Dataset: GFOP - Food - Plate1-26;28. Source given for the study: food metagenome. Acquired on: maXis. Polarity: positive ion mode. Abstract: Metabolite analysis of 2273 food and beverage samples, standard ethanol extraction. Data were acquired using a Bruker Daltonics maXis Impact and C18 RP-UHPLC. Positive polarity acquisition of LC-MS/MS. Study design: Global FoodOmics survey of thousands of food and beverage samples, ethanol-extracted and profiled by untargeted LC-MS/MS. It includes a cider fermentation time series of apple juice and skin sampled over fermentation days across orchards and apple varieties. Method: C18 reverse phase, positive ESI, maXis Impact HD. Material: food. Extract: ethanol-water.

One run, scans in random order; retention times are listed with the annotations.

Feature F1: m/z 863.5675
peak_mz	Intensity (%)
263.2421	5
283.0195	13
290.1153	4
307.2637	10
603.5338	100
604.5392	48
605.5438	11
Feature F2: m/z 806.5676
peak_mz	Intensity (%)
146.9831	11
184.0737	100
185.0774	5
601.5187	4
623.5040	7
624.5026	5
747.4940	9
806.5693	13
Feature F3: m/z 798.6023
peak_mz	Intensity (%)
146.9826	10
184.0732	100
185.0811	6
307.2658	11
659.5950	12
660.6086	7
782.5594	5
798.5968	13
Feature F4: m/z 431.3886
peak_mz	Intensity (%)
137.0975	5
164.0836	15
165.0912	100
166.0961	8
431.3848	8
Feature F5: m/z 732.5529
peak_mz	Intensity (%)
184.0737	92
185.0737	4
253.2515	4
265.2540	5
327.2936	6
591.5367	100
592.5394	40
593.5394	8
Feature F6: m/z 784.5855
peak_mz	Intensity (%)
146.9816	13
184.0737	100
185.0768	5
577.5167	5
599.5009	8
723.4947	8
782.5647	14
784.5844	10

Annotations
F1 (863.5675): Likely formula C45H83O13P ([M+H]+, ion C45H84O13P+). It comes off at 594 s.
Peak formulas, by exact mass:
m/z 283.0195 C8H12O9P+
m/z 603.5338 C39H71O4+
F2 (806.5676): Likely formula C46H80NO8P ([M+H]+, ion C46H81NO8P+). It comes off at 567 s.
Peak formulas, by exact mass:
m/z 146.9831 C4H4O4P+
m/z 184.0737 C5H15NO4P+
m/z 601.5187 C39H69O4+
m/z 747.4940 C43H72O8P+ (loss of C3H9N)
m/z 806.5693 precursor
F3 (798.6023): Composition C45H85NO8P+; not identified further. Likely class: Glycerophospholipids. It comes off at 622 s.
Peak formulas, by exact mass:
m/z 184.0732 C5H15NO4P+
m/z 185.0811 C9H13O4+
m/z 659.5950 C43H79O4+
m/z 798.5968 precursor
F4 (431.3886): alpha-Tocopherol, Cc1c(C)c2c(c(C)c1O)CCC(C)(CCCC(C)CCCC(C)CCCC(C)C)O2 or a close isomer (C29H50O2, [M+H]+). Likely class: Prenol lipids. It comes off at 822 s.
Peak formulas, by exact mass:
m/z 164.0836 C10H12O2+•
m/z 165.0912 C10H13O2+
m/z 431.3848 precursor
F5 (732.5529): Composition C40H79NO8P+; not identified further. It comes off at 607 s.
Peak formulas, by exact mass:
m/z 184.0737 C5H15NO4P+
m/z 253.2515 C17H33O+
m/z 265.2540 C18H33O+
m/z 591.5367 C38H71O4+
F6 (784.5855): Likely formula C44H82NO8P ([M+H]+, ion C44H83NO8P+). It comes off at 610 s.
Peak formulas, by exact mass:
m/z 184.0737 C5H15NO4P+
m/z 577.5167 C37H69O4+
m/z 599.5009 C39H67O4+
m/z 784.5844 precursor
